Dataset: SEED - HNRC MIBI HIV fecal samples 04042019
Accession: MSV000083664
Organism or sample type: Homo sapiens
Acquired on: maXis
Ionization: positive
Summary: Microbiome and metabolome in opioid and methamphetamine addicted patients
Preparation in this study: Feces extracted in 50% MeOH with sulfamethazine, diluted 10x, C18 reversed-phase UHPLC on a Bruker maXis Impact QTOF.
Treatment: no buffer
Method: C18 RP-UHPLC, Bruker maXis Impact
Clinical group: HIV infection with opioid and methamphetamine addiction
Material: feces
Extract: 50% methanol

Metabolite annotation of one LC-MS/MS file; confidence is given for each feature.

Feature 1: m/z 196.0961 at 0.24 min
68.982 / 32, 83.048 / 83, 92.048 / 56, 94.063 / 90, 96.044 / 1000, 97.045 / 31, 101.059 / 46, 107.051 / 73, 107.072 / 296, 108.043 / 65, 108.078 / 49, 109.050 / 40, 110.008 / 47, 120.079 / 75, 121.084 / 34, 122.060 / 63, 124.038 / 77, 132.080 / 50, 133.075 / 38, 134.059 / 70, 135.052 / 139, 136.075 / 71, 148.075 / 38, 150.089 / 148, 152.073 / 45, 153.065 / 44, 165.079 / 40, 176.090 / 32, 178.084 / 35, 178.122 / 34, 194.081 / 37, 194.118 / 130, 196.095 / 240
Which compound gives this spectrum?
Composition C10H14NO3+; not identified further. (p = 0.99).
Peak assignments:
  83.048 C5H7O+
  92.048 C6H6N+
  96.044 C5H6NO+
  101.059 C5H9O2+ (loss of C5H5NO)
  108.043 C6H6NO+ (loss of C4H8O2)
  120.079 C8H10N+ (loss of C2H4O3)
  122.060 C7H8NO+ (loss of C3H6O2)
  124.038 C6H6NO2+ (loss of C4H8O)
  132.080 C9H10N+ (loss of CH2O2 + H2O)
  134.059 C8H8NO+ (loss of C2H6O2)
  136.075 C8H10NO+ (loss of C2H4O2)
  196.095 C10H14NO3+ (precursor)

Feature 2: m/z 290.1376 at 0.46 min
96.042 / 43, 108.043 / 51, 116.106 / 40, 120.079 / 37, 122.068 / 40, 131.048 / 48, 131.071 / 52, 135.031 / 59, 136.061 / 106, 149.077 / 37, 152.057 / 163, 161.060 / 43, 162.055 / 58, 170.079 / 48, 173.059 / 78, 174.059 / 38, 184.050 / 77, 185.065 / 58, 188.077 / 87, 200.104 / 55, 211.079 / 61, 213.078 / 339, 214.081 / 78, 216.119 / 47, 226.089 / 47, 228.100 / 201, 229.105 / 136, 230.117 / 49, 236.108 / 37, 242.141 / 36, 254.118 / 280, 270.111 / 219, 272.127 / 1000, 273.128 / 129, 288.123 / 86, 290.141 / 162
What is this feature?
Tentative composition C16H20NO4+. (p = 0.78).
Peak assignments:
  108.043 C6H6NO+
  131.048 C9H7O+
  131.071 C6H11O3+
  136.061 C4H10NO4+
  161.060 C10H9O2+
  162.055 C9H8NO2+
  173.059 C11H9O2+
  228.100 C14H14NO2+ (loss of C2H6O2)
  230.117 C14H16NO2+ (loss of C2H4O2)
  254.118 C16H16NO2+ (loss of 2 H2O)
  272.127 C16H18NO3+ (loss of H2O)
  290.141 C16H20NO4+ (precursor)

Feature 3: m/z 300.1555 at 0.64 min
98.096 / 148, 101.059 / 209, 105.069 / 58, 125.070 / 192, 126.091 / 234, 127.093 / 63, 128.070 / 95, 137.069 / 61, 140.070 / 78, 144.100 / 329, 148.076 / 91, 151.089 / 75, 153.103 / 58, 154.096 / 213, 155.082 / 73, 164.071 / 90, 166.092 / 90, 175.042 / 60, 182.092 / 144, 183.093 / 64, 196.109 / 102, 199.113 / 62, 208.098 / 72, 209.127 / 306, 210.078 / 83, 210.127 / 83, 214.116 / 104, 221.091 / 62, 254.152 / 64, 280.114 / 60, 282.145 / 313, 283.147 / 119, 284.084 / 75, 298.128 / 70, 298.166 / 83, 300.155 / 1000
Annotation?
Tentative composition C13H22N3O5+. (p = 0.70).
Peak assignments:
  98.096 C6H12N+
  101.059 C5H9O2+
  105.069 C8H9+
  125.070 C6H9N2O+
  126.091 C7H12NO+
  128.070 C6H10NO2+
  137.069 C7H9N2O+
  140.070 C7H10NO2+
  144.100 C7H14NO2+
  148.076 C9H10NO+
  153.103 C8H13N2O+
  154.096 C7H12N3O+
  155.082 C7H11N2O2+
  164.071 C9H10NO2+
  182.092 C8H12N3O2+
  183.093 C12H11N2+
  196.109 C9H14N3O2+
  208.098 C11H14NO3+ (loss of C2H8N2O2)
  209.127 C11H17N2O2+ (loss of C2H5NO3)
  214.116 C9H16N3O3+ (loss of C4H6O2)
  221.091 C11H13N2O3+ (loss of C2H9NO2)
  282.145 C13H20N3O4+ (loss of H2O)
  300.155 C13H22N3O5+ (precursor)

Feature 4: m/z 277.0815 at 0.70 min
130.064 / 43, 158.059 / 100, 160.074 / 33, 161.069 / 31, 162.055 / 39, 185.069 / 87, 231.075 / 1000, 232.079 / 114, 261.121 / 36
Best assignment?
Likely formula C13H12N2O5 ([M+H]+, ion C13H13N2O5+). (p = 0.88).
Peak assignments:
  130.064 C9H8N+
  158.059 C10H8NO+
  185.069 C11H9N2O+ (loss of C2H4O4)
  231.075 C12H11N2O3+ (loss of CH2O2)

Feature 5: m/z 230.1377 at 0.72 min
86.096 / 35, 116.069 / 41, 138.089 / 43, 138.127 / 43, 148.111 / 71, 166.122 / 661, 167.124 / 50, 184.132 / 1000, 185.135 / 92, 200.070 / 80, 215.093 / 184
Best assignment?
Likely formula C11H19NO4 ([M+H]+, ion C11H20NO4+). Likely class: Carboxylic acids and derivatives. (p = 0.95).
Peak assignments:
  138.127 C9H16N+ (loss of C2H4O4)
  148.111 C10H14N+ (loss of CH6O4)
  166.122 C10H16NO+ (loss of CH2O2 + H2O)
  184.132 C10H18NO2+ (loss of CH2O2)

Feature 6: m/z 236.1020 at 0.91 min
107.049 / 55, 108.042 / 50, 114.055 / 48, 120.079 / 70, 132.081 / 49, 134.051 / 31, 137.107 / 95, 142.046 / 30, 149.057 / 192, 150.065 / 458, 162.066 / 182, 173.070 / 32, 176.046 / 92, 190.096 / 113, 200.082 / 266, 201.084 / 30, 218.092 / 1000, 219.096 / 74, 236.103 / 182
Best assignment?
Likely formula C11H13N3O3 ([M+H]+, ion C11H14N3O3+). Likely class: Carboxylic acids and derivatives. (p = 1.00).
Peak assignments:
  107.049 C7H7O+
  114.055 C5H8NO2+
  120.079 C8H10N+
  132.081 C9H10N+
  137.107 C8H13N2+ (loss of C3HNO3)
  150.065 C7H8N3O+ (loss of C4H6O2)
  162.066 C8H8N3O+ (loss of C3H6O2)
  190.096 C10H12N3O+ (loss of CH2O2)
  200.082 C11H10N3O+ (loss of 2 H2O)
  218.092 C11H12N3O2+ (loss of H2O)
  236.103 C11H14N3O3+ (precursor)
Possible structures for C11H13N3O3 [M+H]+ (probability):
  18% O=C(O)CCCNc1nc2ccc(O)cc2[nH]1 (in silico)
  82% something else

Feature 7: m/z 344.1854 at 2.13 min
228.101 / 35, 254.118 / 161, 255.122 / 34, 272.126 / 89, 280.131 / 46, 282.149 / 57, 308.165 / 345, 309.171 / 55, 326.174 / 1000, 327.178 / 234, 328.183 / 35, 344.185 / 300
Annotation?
Tentative: 6beta-Naltrexol (C20H25NO4, [M+H]+), Oc1ccc2c3c1OC1C(O)CCC4(O)C(C2)N(CC2CC2)CCC314, or a close isomer.
Peak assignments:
  228.101 C14H14NO2+
  254.118 C16H16NO2+ (loss of C4H10O2)
  272.126 C16H18NO3+ (loss of C4H8O)
  280.131 C18H18NO2+ (loss of C2H8O2)
  282.149 C18H20NO2+ (loss of C2H6O2)
  308.165 C20H22NO2+ (loss of 2 H2O)
  326.174 C20H24NO3+ (loss of H2O)
  344.185 C20H26NO4+ (precursor)

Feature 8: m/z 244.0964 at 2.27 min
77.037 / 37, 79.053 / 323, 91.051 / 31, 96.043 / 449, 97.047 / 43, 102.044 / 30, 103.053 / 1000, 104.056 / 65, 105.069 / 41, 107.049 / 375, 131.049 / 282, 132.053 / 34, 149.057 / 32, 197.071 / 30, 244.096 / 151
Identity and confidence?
Composition C14H14NO3+; not identified further. (p = 0.94).
Peak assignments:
  79.053 C6H7+
  96.043 C5H6NO+
  103.053 C8H7+
  105.069 C8H9+
  107.049 C7H7O+
  131.049 C9H7O+
  244.096 C14H14NO3+ (precursor)
Possible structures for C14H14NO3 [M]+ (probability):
  30% 2-(3-hydroxypyridin-1-ium-1-yl)-3-phenylpropanoate, O=C(O)C(Cc1ccccc1)[n+]1cccc(O)c1
  70% something else

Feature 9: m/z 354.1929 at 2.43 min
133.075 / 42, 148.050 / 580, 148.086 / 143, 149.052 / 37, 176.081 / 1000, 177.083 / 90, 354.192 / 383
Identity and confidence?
Likely formula C19H23N5O2 ([M+H]+, ion C19H24N5O2+). Likely class: Diazinanes. (p = 0.94).
Peak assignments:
  133.075 C8H9N2+
  148.050 C7H6N3O+
  148.086 C8H10N3+
  176.081 C9H10N3O+
  354.192 C19H24N5O2+ (precursor)
Possible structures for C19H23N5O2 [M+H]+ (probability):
  9% O=c1n(CCCN2CCN(c3cccc(O)c3)CC2)nc2ccccn12 (in silico)
  4% O=c1n(CCCN2CCN(c3ccc(O)cc3)CC2)nc2ccccn12 (in silico)
  3% O=c1n(CCCN2CCN(c3ccccc3O)CC2)nc2ccccn12 (in silico)
  84% something else

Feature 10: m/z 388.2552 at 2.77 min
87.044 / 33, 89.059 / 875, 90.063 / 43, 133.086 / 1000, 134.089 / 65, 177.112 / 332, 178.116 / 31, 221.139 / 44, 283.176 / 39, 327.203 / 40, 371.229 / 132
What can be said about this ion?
Octaethylene glycol, OCCOCCOCCOCCOCCOCCOCCOCCO; C16H34O9, [M+NH4]+. No standard was run. Likely class: Organooxygen compounds. (p = 0.93).
Peak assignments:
  89.059 C4H9O2+ from *CCOCCO
  133.086 C6H13O3+ from *CCOCCOCCO
  177.112 C8H17O4+ from *CCOCCOCCOCCO
  327.203 C14H31O8+ from *OCCOCCOCCOCCOCCOCCOCCO
  371.229 C16H35O9+ (loss of NH3)
Possible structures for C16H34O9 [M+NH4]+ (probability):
  93% Octaethylene glycol, OCCOCCOCCOCCOCCOCCOCCOCCO
  7% something else

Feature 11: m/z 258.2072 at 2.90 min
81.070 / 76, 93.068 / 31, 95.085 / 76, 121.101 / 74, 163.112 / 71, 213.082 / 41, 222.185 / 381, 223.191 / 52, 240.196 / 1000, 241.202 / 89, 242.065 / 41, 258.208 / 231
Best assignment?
Likely formula C14H27NO3 ([M+H]+, ion C14H28NO3+). (p = 0.92).
Peak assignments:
  81.070 C6H9+
  95.085 C7H11+
  121.101 C9H13+
  163.112 C11H15O+ (loss of C3H13NO2)
  222.185 C14H24NO+ (loss of 2 H2O)
  240.196 C14H26NO2+ (loss of H2O)
  258.208 C14H28NO3+ (precursor)
Possible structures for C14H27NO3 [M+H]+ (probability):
  21% CC1NC(CCCCCCCC(=O)O)CCC1O
  79% something else

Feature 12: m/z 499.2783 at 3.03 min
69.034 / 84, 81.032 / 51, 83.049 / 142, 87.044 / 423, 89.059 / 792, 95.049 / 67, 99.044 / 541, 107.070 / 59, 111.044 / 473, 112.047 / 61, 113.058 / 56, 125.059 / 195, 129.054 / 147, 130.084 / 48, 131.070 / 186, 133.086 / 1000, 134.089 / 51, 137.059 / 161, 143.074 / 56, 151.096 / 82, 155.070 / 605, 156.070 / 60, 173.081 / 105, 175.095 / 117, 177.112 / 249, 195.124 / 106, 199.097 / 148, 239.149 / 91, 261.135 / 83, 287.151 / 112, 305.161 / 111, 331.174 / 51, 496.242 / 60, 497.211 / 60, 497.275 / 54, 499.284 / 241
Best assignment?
Likely formula C22H42O12 ([M+H]+, ion C22H43O12+). (p = 0.90).
Peak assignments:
  69.034 C4H5O+
  81.032 C5H5O+
  83.049 C5H7O+
  87.044 C4H7O2+
  89.059 C4H9O2+
  95.049 C6H7O+
  99.044 C5H7O2+
  107.070 C4H11O3+
  111.044 C6H7O2+
  113.058 C6H9O2+
  125.059 C7H9O2+
  129.054 C6H9O3+
  131.070 C6H11O3+
  133.086 C6H13O3+
  137.059 C8H9O2+
  151.096 C6H15O4+
  155.070 C8H11O3+
  173.081 C8H13O4+
  175.095 C8H15O4+
  177.112 C8H17O4+
  195.124 C8H19O5+
  199.097 C10H15O4+
  239.149 C10H23O6+
  261.135 C12H21O6+
  305.161 C14H25O7+
Possible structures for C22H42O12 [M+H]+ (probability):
  43% OCCOCCOCCOCCOC1COC2C(OCCOCCOCCOCCO)COC12
  11% O=C(CCCCC(=O)OCCOCCOCCOCCO)OCCOCCOCCOCCO
  46% something else
